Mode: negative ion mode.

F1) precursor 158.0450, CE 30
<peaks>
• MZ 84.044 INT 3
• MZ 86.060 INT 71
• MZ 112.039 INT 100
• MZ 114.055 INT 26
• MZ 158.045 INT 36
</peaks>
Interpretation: Main product ions: 114.055 C5H8NO2-, 112.039 C5H6NO2-, 86.060 C4H8NO-. Ion formula C6H8NO4-; adduct and structure open. Elutes at 7.1 min.

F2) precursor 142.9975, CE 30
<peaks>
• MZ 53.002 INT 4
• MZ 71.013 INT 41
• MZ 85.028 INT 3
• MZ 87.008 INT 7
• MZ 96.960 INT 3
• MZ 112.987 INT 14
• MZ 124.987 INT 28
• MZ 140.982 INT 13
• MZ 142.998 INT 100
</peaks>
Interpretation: Peaks explained: 112.987 C4HO4-, 87.008 C3H3O3-, 71.013 C3H3O2-, 53.002 C3HO-. Ion formula C5H3O5-; adduct and structure open. Elutes at 7.1 min.

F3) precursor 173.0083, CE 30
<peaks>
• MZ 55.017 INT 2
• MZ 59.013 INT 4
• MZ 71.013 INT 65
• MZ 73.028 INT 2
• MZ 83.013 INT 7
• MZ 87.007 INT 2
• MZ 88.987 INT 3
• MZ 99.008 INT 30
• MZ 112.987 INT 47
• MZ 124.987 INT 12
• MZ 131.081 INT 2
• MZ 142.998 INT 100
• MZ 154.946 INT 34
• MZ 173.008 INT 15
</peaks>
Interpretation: The precursor loses CH2O (formaldehyde) to 142.998. [M-H]-, C6H6O6, O=C1OC(C(O)CO)C(=O)C1=O, Dehydroascorbic acid [level 2]. Compound class: Organoheterocyclic compounds / Lactones. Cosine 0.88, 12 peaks. Elutes at 7.2 min.

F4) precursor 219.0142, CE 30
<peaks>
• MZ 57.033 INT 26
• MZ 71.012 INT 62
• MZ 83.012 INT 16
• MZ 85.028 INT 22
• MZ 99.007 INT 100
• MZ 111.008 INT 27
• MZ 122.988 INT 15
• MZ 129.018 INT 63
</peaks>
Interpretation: Peaks explained: 129.018 C5H5O4-, 111.008 C5H3O3-, 99.007 C4H3O3-, 85.028 C4H5O2-, 71.012 C3H3O2-, 57.033 C3H5O-. Ion formula C7H7O8-; adduct and structure open. Elutes at 7.2 min.

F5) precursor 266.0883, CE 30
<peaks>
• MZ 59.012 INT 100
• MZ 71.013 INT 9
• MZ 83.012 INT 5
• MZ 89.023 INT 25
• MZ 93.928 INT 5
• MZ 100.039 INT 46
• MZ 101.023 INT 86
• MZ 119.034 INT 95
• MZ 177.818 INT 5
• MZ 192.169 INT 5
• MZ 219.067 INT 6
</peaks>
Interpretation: Characteristic ions: 59.012 acetate or sugar cross-ring ion. C8H15NO6, seen as [M+HCOO]-. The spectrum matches N-acetylglucosamine, C1(N=C(C)O)C(O)OC(CO)C(O)C1O (MSI level 2). The isomer N-Acetyl-D-Mannosamine (CC(O)=NC(C=O)C(O)C(O)C(O)CO) fits about as well. (Organic oxygen compounds > Organooxygen compounds). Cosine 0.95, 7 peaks. Elutes at 7.2 min.

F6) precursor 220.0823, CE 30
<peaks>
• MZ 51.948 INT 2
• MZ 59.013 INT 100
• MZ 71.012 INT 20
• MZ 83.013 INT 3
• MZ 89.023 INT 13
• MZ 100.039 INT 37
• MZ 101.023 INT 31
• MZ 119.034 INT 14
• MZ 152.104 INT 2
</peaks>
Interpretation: Fragments: 119.034 C4H7O4-, 101.023 C4H5O3-, 100.039 C4H6NO2-, 89.023 C3H5O3-, 71.012 C3H3O2-, 59.013 C2H3O2-. Putatively N-acetylglucosamine (C8H15NO6, [M-H]-): CC(O)=NC1C(O)OC(CO)C(O)C1O Could also be N-Acetyl-D-Mannosamine (CC(O)=NC(C=O)C(O)C(O)C(O)CO). Belongs to Organooxygen compounds. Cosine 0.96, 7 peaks. Elutes at 7.2 min.

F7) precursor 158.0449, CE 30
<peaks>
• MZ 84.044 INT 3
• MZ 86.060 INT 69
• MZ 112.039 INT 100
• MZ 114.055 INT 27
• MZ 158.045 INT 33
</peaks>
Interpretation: Peaks explained: 112.039 C5H6NO2-, 86.060 C4H8NO-. Ion formula C6H8NO4-; adduct and structure open. Elutes at 7.2 min.

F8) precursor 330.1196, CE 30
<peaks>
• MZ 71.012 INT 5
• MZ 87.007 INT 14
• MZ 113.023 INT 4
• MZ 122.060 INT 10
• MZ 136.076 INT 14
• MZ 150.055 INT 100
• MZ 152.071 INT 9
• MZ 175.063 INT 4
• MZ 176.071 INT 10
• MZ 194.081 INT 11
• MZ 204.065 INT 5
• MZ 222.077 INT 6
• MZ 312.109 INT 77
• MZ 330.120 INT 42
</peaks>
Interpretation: Assigned ions: 194.081 C10H12NO3-, 176.071 C10H10NO2-, 150.055 C8H8NO2-, 136.076 C8H10NO-, 122.060 C7H8NO-, 87.007 C3H3O3-. Ion C14H20NO8-, likely [M-H]- of C14H21NO8; structure open. Class: Pyridines and derivatives. Elutes at 7.2 min.
Possible structures for C14H21NO8 [M-H]- (probability): Pyridoxine + O-Hex, Cc1ncc(COC2OC(CO)C(O)C(O)C2O)c(CO)c1O: 26%; Cc1ncc(COC2(CO)OC(CO)C(O)C2O)c(CO)c1O: 12%; Cc1ncc(COCC2OC(O)C(O)C(O)C2O)c(CO)c1O: 7%; other: 55%

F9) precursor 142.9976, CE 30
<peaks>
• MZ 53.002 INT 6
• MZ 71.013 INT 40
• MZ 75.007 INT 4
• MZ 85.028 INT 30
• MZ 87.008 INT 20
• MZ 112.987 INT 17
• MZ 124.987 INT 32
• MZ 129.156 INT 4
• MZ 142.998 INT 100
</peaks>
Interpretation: Fragment formulas: 112.987 C4HO4-, 87.008 C3H3O3-, 71.013 C3H3O2-. Ion formula C5H3O5-; adduct and structure open. Elutes at 7.2 min.

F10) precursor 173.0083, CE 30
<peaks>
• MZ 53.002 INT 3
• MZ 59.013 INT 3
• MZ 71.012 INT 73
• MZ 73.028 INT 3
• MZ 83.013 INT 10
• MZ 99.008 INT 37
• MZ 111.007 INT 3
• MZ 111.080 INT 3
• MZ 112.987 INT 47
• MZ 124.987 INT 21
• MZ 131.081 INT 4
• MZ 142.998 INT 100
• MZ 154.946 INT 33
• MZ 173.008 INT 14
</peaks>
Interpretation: Fragment formulas: 142.998 C5H3O5-, 112.987 C4HO4-, 99.008 C4H3O3-, 83.013 C4H3O2-, 71.012 C3H3O2-, 59.013 C2H3O2-. [M-H]- of Dehydroascorbic acid (C6H6O6); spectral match. O=C1OC(C(O)CO)C(=O)C1=O. Compound class: Organoheterocyclic compounds / Lactones. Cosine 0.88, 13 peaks. Elutes at 7.2 min.

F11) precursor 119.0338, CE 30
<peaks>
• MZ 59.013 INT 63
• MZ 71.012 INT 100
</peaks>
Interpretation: Assigned ions: 71.012 C3H3O2-, 59.013 C2H3O2-. Ion formula C4H7O4-; adduct and structure open. Elutes at 7.2 min.

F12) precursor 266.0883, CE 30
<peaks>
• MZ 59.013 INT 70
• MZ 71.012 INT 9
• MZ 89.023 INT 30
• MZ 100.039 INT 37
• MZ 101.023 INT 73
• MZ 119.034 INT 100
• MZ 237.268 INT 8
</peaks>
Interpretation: Marker ions: 59.013 acetate or sugar cross-ring ion. Putatively N-acetylglucosamine (C8H15NO6, [M+HCOO]-): CC(O)=NC1C(O)OC(CO)C(O)C1O The spectrum does not separate it from N-Acetyl-D-Mannosamine (CC(O)=NC(C=O)C(O)C(O)C(O)CO). Compound class: Organic oxygen compounds / Organooxygen compounds. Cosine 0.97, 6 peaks. Elutes at 7.2 min.

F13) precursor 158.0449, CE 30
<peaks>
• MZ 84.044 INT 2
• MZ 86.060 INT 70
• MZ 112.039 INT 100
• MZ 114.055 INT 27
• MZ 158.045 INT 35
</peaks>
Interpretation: Fragment formulas: 114.055 C5H8NO2-, 112.039 C5H6NO2-, 86.060 C4H8NO-. Ion formula C6H8NO4-; adduct and structure open. Elutes at 7.2 min.

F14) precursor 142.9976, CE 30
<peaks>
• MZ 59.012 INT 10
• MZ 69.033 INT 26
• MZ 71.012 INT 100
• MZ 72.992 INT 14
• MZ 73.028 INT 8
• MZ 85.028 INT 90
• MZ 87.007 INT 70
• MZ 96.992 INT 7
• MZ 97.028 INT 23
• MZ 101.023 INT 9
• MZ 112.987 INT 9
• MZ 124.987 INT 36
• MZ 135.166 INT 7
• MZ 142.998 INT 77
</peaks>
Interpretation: Assigned ions: 87.007 C3H3O3-, 72.992 C2HO3-, 71.012 C3H3O2-. Ion formula C5H3O5-; adduct and structure open. Elutes at 7.3 min.

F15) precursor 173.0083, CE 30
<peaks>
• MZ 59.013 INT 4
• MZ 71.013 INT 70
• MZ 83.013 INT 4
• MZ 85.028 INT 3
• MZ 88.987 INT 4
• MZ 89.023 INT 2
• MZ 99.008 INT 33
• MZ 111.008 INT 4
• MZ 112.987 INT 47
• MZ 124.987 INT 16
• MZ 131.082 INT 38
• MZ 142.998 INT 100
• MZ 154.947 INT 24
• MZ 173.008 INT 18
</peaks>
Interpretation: Neutral losses: CH2O (formaldehyde) to 142.998. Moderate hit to Dehydroascorbic acid, O=C1OC(C(O)CO)C(=O)C1=O; C6H6O6 as [M-H]-. The formula is firmer than the structure. Belongs to Organoheterocyclic compounds / Lactones. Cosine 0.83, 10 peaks. Elutes at 7.3 min.

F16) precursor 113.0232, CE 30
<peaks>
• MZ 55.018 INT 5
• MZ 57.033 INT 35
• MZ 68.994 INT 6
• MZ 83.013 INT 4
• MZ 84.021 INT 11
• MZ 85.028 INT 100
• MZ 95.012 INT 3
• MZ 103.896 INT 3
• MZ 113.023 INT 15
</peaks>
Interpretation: Assigned ions: 85.028 C4H5O2-, 83.013 C4H3O2-, 57.033 C3H5O-, 55.018 C3H3O-. Ion C5H5O3-, likely [M-H]- of C5H6O3; structure open. Class: Organooxygen compounds. Elutes at 7.3 min.
Possible structures for C5H6O3 [M-H]- (probability): CC1=C(O)C(=O)CO1: 31%; 3-hydroxy-2-oxopent-3-enal, CC=C(O)C(=O)C=O: 5%; 5-hydroxy-2-oxopent-3-enal, O=CC(=O)C=CCO: 4%; CC1=COC(O)C1=O (in silico): 3%; other: 57%

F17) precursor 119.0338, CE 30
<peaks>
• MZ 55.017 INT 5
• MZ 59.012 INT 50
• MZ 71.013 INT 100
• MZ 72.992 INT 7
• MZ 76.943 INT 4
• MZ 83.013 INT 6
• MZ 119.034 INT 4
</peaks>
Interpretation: Main product ions: 72.992 C2HO3-, 71.013 C3H3O2-, 59.012 C2H3O2-. Ion formula C4H7O4-; adduct and structure open. Elutes at 7.3 min.

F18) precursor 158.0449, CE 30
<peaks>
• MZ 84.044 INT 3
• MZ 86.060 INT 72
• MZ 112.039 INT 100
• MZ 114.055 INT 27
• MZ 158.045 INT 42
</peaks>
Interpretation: Peaks explained: 114.055 C5H8NO2-, 112.039 C5H6NO2-, 86.060 C4H8NO-. Ion formula C6H8NO4-; adduct and structure open. Elutes at 7.3 min.

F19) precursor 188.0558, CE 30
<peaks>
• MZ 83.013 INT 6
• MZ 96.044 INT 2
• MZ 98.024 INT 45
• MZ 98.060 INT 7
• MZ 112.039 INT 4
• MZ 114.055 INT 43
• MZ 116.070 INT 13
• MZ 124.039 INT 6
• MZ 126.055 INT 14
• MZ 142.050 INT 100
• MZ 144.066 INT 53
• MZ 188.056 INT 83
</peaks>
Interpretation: Assigned ions: 144.066 C6H10NO3-, 142.050 C6H8NO3-, 126.055 C6H8NO2-, 116.070 C5H10NO2-, 114.055 C5H8NO2-, 98.024 C4H4NO2-. Ion formula C7H10NO5-; adduct and structure open. Elutes at 7.3 min.

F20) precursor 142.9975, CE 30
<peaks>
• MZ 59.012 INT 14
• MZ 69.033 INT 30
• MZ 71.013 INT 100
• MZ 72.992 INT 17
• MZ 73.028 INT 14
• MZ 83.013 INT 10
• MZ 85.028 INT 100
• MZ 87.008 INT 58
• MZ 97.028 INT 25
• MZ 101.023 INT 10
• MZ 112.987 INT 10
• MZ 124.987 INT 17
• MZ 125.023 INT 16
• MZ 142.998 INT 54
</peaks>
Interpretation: Ion formula C5H3O5-; adduct and structure open. Elutes at 7.3 min.

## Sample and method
Sample origin: Arabidopsis thaliana
Instrument: Thermo Q Exactive HF hybrid Orbitrap
Preparation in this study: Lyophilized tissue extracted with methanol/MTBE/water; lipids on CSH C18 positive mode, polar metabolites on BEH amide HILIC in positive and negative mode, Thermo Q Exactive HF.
Method: HILIC amide, negative mode
Material: plant tissue
Title: Arabidopsis Nit1 knockout metabolomics
